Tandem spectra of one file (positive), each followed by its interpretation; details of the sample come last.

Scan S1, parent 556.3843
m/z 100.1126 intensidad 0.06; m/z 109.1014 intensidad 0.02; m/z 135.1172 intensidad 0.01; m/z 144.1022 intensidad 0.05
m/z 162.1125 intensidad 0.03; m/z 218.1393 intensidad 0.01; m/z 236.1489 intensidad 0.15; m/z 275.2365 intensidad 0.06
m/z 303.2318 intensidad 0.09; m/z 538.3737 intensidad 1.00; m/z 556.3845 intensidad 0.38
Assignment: Ion formula probably C30H54NO8+. Elutes at 7.2 min.
Peak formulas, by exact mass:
556.3845: C30H54NO8+ precursor
538.3737: C30H52NO7+ (H2O lost)
303.2318: C20H31O2+
275.2365: C19H31O+
236.1489: C10H22NO5+
144.1022: C7H14NO2+
100.1126: C6H14N+

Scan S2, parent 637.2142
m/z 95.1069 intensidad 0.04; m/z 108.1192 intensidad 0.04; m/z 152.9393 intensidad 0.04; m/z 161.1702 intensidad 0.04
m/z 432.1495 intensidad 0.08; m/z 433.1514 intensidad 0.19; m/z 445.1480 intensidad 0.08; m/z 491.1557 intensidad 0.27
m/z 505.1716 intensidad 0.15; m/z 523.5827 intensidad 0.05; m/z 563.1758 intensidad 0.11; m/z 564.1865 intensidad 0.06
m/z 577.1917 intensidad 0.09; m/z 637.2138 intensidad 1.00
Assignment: Unknown. Elutes at 7.2 min.

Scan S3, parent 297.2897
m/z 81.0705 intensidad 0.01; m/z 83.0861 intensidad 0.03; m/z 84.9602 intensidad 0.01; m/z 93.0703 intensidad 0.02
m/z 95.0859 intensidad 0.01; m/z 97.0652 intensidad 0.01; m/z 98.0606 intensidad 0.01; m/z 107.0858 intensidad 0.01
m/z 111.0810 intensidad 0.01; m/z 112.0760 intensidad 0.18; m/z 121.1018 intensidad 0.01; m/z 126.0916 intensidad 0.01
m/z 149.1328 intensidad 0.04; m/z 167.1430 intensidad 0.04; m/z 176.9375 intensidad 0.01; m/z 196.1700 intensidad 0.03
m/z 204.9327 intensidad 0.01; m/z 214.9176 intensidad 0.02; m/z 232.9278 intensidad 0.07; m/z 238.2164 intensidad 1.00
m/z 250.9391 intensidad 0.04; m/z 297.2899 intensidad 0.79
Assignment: Composition C18H37N2O+; not identified further. Elutes at 7.3 min.
Peak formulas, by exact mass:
297.2899: C18H37N2O+ precursor
238.2164: C15H28NO+ (C3H9N lost)
149.1328: C11H17+
112.0760: C6H10NO+

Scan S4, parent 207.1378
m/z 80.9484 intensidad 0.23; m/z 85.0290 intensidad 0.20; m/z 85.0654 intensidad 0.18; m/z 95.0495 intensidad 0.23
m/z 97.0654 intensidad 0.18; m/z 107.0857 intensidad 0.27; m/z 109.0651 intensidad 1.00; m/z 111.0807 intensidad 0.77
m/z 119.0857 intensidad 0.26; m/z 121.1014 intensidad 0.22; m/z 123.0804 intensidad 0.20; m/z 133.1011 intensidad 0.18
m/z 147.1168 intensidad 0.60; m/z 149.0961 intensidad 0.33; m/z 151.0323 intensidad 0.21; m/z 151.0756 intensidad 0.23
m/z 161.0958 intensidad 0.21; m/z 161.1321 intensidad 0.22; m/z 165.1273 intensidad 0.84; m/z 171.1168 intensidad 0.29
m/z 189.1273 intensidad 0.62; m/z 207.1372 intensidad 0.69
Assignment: Composition C13H19O2+; not identified further. Elutes at 7.4 min.
Peak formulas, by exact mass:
207.1372: C13H19O2+ precursor
189.1273: C13H17O+ (H2O lost)
171.1168: C13H15+ (2 H2O lost)
165.1273: C11H17O+ (C2H2O lost)
161.1321: C12H17+ (CH2O2 lost)
161.0958: C11H13O+ (C2H6O lost)
151.0756: C9H11O2+ (C4H8 lost)
149.0961: C10H13O+ (C3H6O lost)
147.1168: C11H15+ (C2H4O2 lost)
133.1011: C10H13+ (C3H6O2 lost)
123.0804: C8H11O+ (C5H8O lost)
121.1014: C9H13+ (C4H6O2 lost)
119.0857: C9H11+ (C4H8O2 lost)
111.0807: C7H11O+ (C6H8O lost)
109.0651: C7H9O+ (C6H10O lost)
107.0857: C8H11+
97.0654: C6H9O+
95.0495: C6H7O+
85.0654: C5H9O+
85.0290: C4H5O2+

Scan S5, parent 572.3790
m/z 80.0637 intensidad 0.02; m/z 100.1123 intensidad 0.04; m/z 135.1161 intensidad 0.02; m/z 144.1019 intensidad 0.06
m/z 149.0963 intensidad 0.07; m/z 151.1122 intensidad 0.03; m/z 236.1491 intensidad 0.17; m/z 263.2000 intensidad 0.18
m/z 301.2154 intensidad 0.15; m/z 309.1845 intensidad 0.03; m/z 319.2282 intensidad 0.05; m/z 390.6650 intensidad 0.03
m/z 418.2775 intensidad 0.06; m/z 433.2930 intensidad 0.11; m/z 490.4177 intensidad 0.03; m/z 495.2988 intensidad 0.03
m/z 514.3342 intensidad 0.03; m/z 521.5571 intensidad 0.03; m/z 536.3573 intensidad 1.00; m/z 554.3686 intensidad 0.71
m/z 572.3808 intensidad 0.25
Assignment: Ion formula probably C30H54NO9+. Elutes at 7.4 min.
Peak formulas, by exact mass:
572.3808: C30H54NO9+ precursor
554.3686: C30H52NO8+ (H2O lost)
536.3573: C30H50NO7+ (2 H2O lost)
319.2282: C20H31O3+
263.2000: C17H27O2+
236.1491: C10H22NO5+
149.0963: C10H13O+
144.1019: C7H14NO2+
100.1123: C6H14N+

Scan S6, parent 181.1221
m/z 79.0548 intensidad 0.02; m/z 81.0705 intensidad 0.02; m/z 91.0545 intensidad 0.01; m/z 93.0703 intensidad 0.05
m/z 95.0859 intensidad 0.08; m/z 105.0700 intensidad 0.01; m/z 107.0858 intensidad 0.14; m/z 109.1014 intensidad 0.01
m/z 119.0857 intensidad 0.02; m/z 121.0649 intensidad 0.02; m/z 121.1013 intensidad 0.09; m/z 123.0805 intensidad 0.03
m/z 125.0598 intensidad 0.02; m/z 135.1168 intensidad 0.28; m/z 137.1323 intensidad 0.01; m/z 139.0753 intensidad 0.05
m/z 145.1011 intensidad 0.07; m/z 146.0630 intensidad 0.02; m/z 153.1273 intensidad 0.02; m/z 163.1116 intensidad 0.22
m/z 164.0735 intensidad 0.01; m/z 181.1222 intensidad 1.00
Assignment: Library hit: Dihydroactinidiolide; C11H16O2; [M+H]+; C1=C2C(C)(C)CCCC2(C)OC1=O. Class: Organoheterocyclic compounds > Benzofurans. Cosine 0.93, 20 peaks. Elutes at 7.5 min.
Peak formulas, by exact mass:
181.1222: C11H17O2+ precursor
163.1116: C11H15O+ (H2O lost)
153.1273: C10H17O+ (CO lost)
145.1011: C11H13+ (2 H2O lost)
139.0753: C8H11O2+ (C3H6 lost)
137.1323: C10H17+ (CO2 lost)
135.1168: C10H15+ (CH2O2 lost)
125.0598: C7H9O2+ (C4H8 lost)
123.0805: C8H11O+ (C3H6O lost)
121.1013: C9H13+ (C2H4O2 lost)
121.0649: C8H9O+ (C3H8O lost)
119.0857: C9H11+ (C2H6O2 lost)
109.1014: C8H13+ (C3H4O2 lost)
107.0858: C8H11+ (C3H6O2 lost)
105.0700: C8H9+ (C3H8O2 lost)
95.0859: C7H11+ (C4H6O2 lost)
93.0703: C7H9+ (C4H8O2 lost)
91.0545: C7H7+ (C4H10O2 lost)
81.0705: C6H9+
79.0548: C6H7+

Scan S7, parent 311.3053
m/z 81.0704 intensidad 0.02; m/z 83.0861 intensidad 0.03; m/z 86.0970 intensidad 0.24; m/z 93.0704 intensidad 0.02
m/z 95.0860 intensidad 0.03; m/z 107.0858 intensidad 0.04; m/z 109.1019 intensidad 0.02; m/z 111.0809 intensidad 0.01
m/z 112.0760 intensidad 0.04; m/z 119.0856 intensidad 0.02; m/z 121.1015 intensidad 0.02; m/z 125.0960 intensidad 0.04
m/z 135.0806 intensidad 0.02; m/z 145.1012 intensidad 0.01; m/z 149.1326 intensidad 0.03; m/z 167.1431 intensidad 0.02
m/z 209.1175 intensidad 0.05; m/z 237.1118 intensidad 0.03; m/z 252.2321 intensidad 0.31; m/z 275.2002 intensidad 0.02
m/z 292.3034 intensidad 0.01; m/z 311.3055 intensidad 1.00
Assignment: Composition C19H39N2O+; not identified further. Elutes at 7.6 min.
Peak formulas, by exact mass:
311.3055: C19H39N2O+ precursor
252.2321: C16H30NO+ (C3H9N lost)
167.1431: C11H19O+
149.1326: C11H17+
145.1012: C11H13+
135.0806: C9H11O+
125.0960: C8H13O+
121.1015: C9H13+
119.0856: C9H11+
112.0760: C6H10NO+
111.0809: C7H11O+
109.1019: C8H13+
107.0858: C8H11+
95.0860: C7H11+
93.0704: C7H9+
86.0970: C5H12N+
83.0861: C6H11+
81.0704: C6H9+

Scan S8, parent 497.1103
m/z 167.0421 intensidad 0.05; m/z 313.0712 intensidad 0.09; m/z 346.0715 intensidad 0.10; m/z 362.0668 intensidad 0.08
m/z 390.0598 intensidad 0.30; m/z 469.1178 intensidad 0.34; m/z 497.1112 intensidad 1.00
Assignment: Unknown. Elutes at 7.6 min.

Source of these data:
Source given for the study: environmental samples
Instrument: Q Exactive
Study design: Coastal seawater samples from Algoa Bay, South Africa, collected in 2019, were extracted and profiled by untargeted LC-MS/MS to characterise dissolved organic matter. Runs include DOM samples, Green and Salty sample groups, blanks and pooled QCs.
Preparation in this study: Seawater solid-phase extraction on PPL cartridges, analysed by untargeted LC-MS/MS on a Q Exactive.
Extract: PPL solid-phase extraction
Material: coastal sea water DOM
Data set: Coastla Survey from Algoa Bay South Africa
